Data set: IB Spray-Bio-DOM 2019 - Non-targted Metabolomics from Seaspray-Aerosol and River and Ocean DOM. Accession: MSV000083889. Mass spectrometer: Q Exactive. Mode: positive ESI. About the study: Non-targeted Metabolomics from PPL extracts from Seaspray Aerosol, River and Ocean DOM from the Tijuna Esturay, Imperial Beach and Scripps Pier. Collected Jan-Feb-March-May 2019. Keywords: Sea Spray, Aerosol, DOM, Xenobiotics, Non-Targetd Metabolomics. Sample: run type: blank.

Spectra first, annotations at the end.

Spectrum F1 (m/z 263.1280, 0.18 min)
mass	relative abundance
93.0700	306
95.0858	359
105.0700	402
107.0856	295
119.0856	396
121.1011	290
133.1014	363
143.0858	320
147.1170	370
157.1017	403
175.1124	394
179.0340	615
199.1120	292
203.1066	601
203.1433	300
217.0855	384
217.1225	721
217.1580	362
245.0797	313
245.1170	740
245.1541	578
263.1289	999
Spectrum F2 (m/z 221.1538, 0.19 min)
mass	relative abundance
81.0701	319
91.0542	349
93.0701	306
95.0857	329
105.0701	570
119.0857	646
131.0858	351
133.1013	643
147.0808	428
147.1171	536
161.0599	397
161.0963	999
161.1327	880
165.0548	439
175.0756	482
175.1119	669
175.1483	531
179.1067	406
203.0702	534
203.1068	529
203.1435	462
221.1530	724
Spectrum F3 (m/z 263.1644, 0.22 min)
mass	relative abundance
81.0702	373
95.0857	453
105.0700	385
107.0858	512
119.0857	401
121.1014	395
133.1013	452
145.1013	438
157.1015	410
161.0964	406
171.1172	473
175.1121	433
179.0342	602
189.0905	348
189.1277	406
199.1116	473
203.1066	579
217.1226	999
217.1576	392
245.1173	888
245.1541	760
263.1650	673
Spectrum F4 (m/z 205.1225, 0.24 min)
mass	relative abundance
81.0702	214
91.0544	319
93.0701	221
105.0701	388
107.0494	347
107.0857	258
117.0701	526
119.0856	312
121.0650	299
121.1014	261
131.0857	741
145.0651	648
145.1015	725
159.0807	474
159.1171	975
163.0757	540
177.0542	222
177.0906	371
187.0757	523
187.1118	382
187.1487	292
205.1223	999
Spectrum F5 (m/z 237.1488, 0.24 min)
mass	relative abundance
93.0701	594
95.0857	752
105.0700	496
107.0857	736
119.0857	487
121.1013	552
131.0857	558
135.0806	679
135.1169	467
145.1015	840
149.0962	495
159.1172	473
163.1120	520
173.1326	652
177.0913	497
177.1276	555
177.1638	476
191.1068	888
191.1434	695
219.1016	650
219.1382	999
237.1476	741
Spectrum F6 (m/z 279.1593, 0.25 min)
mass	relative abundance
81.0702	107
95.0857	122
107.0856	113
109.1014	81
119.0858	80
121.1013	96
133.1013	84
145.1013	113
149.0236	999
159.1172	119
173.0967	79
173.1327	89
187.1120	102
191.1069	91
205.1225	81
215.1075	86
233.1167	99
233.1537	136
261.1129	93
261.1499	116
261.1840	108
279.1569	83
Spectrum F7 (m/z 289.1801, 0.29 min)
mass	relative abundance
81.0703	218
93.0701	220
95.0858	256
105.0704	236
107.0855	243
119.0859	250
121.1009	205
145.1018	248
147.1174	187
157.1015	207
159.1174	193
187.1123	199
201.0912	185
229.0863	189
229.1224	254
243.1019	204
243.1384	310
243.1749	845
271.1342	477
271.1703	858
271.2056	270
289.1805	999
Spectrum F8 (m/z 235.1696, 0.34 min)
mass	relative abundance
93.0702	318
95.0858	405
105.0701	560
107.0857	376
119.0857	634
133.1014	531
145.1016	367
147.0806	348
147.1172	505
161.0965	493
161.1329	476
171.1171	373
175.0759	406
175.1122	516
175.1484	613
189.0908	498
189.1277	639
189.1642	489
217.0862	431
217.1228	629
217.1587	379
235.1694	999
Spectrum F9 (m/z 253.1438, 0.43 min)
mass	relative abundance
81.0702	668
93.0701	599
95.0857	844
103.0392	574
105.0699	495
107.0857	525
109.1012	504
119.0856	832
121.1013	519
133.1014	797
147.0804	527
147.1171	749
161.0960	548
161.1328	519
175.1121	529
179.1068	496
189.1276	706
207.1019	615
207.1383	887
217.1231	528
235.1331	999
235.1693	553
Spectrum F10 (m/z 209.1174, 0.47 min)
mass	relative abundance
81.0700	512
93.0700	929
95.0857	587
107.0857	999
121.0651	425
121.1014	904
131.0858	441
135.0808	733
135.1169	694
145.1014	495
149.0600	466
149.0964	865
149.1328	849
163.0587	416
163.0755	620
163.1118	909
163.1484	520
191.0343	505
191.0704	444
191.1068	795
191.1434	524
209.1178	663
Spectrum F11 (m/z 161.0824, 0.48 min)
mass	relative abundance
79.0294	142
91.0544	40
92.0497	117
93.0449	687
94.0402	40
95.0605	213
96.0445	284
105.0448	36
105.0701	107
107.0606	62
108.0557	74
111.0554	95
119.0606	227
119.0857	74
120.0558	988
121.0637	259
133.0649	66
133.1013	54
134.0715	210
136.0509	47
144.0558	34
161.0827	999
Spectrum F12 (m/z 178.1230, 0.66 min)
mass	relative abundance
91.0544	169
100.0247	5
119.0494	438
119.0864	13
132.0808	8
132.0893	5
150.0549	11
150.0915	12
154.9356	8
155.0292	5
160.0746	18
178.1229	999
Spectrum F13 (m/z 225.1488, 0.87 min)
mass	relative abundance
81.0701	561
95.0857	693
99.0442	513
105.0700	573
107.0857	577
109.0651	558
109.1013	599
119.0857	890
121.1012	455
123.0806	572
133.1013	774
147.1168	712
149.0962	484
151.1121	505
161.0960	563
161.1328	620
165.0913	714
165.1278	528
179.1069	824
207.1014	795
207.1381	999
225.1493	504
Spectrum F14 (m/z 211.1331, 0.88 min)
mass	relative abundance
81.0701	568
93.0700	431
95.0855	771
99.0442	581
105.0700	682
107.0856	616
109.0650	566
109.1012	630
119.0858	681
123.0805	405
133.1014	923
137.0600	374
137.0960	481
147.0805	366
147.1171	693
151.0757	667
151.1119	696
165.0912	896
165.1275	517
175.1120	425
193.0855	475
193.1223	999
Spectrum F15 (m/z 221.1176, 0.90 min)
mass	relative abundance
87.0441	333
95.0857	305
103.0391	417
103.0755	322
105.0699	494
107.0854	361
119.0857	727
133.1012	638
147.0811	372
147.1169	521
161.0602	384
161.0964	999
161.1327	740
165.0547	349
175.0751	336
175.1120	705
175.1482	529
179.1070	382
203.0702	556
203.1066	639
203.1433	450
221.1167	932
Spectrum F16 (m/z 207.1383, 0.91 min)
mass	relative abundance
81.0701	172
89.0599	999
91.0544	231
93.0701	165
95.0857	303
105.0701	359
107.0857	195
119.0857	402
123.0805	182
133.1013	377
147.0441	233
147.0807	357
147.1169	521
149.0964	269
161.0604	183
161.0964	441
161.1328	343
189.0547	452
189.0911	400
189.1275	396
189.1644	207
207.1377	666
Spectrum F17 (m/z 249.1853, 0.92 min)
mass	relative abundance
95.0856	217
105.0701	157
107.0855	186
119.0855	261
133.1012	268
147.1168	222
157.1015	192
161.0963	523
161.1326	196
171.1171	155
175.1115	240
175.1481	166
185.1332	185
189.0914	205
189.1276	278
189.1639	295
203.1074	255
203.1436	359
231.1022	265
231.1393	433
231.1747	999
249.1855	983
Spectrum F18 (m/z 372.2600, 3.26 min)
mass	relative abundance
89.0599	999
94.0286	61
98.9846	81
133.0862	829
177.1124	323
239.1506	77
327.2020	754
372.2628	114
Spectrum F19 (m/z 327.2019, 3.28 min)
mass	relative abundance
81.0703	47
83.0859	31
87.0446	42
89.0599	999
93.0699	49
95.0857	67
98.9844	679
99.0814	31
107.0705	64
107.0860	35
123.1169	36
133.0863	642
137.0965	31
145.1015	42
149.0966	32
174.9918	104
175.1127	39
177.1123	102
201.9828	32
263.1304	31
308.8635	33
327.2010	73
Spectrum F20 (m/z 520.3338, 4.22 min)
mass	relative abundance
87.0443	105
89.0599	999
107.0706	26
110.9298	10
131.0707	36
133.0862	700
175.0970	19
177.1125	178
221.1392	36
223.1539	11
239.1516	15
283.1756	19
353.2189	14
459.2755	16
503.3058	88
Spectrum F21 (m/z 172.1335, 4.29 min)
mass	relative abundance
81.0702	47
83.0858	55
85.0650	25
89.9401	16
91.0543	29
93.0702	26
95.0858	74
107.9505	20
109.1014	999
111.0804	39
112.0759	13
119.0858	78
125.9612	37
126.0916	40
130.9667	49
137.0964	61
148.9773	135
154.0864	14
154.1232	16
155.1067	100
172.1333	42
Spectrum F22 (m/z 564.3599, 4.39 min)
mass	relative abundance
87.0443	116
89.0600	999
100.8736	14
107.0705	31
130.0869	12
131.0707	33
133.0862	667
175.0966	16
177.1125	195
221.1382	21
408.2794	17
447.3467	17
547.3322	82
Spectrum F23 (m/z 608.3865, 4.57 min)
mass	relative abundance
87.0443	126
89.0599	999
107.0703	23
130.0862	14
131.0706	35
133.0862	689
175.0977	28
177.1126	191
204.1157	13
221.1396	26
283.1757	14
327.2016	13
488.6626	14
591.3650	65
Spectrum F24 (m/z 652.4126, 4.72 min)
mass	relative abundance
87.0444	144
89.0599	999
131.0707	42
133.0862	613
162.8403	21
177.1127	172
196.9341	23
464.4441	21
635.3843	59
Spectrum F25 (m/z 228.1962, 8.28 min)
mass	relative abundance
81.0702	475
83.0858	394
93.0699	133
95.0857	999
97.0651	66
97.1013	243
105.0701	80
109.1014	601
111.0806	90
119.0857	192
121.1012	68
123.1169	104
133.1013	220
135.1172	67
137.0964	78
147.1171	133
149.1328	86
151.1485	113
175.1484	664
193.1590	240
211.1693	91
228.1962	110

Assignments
F1 (263.1280): Peaks explained: 245.1170 C15H17O3+, 217.1225 C14H17O2+. The ion is C15H19O4+.
F2 (221.1538): The ion is C14H21O2+.
F3 (263.1644): The ion is C16H23O3+.
F4 (205.1225): The ion is C13H17O2+.
F5 (237.1488): Assigned ions: 219.1382 C14H19O2+, 191.1068 C12H15O2+. C14H21O3+; most likely C14H20O3 as [M+H]+. No structure assigned.
F6 (279.1593): The ion is C16H23O4+.
F7 (289.1801): The ion is C18H25O3+.
F8 (235.1696): Main product ions: 189.1277 C13H17O+, 175.1484 C13H19+, 175.1122 C12H15O+, 133.1014 C10H13+, 119.0857 C9H11+, 105.0701 C8H9+. The ion is C15H23O2+.
F9 (253.1438): Fragments: 235.1331 C14H19O3+, 207.1383 C13H19O2+. The ion is C14H21O4+.
F10 (209.1174): C12H17O3+; most likely C12H16O3 as [M+H]+. No structure assigned.
F11 (161.0824): The ion is C8H9N4+.
F12 (178.1230): The ion is C11H16NO+.
Ranked candidates for C11H16NO [M]+: [(E)-2-(4-hydroxyphenyl)ethenyl]-trimethylazanium, C[N+](C)(C)C=Cc1ccc(O)cc1: 0.12; trimethyl(phenacyl)azanium, C[N+](C)(C)CC(=O)c1ccccc1: 0.10; trimethyl-(4-methylbenzoyl)azanium, Cc1ccc(C(=O)[N+](C)(C)C)cc1: 0.06; (2-formylphenyl)methyl-trimethylazanium, C[N+](C)(C)Cc1ccccc1C=O: 0.05; not listed: 0.67
F13 (225.1488): C13H21O3+; most likely C13H20O3 as [M+H]+. No structure assigned.
F14 (211.1331): C12H19O3+; most likely C12H18O3 as [M+H]+. No structure assigned.
F15 (221.1176): C13H17O3+; most likely C13H16O3 as [M+H]+. No structure assigned.
F16 (207.1383): Fragments: 161.0964 C11H13O+, 147.1169 C11H15+, 119.0857 C9H11+. The ion is C13H19O2+. Possibly an in-source product of F13.
F17 (249.1853): Peaks explained: 231.1747 C16H23O+, 203.1436 C14H19O+, 189.1639 C14H21+, 189.1276 C13H17O+, 161.0963 C11H13O+, 133.1012 C10H13+. The ion is C16H25O2+.
F18 (372.2600): C16H38NO8+; most likely C16H34O8 as [M+NH4]+. No structure assigned. Likely class: Organooxygen compounds.
Ranked candidates for C16H34O8 [M+NH4]+: CCOCCOCCOCCOCCOCCOCCOCCO: 0.20; not listed: 0.80
F19 (327.2019): Main product ions: 133.0863 C6H13O3+, 89.0599 C4H9O2+. Best structure, with high confidence: heptaethylene glycol, OCCOCCOCCOCCOCCOCCOCCO (C14H30O8, [M+H]+). Likely class: Organooxygen compounds.
Ranked candidates for C14H30O8 [M+H]+: heptaethylene glycol, OCCOCCOCCOCCOCCOCCOCCO: 0.91; not listed: 0.09
F20 (520.3338): undecaethylene glycol, C22H46O12, [M+NH4]+, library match (level 2). SMILES OCCOCCOCCOCCOCCOCCOCCOCCOCCOCCOCCO. Compound class: Organic oxygen compounds > Organooxygen compounds.
F21 (172.1335): Fragments: 155.1067 C9H15O2+, 137.0964 C9H13O+, 119.0858 C9H11+, 109.1014 C8H13+, 95.0858 C7H11+, 83.0858 C6H11+. The ion is C9H18NO2+.
F22 (564.3599): dodecaethylene glycol, C24H50O13, [M+NH4]+, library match (level 2). SMILES OCCOCCOCCOCCOCCOCCOCCOCCOCCOCCOCCOCCO. Compound class: Organooxygen compounds.
F23 (608.3865): C26H54O14, [M+NH4]+: HO-PEG13-OH or an isomer (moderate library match). OCCOCCOCCOCCOCCOCCOCCOCCOCCOCCOCCOCCOCCO
F24 (652.4126): Tentative: HO-PEG14-OH (C28H58O15, [M+NH4]+), OCCOCCOCCOCCOCCOCCOCCOCCOCCOCCOCCOCCOCCOCCO, or a close isomer.
F25 (228.1962): The ion is C13H26NO2+. Likely class: Fatty Acyls.
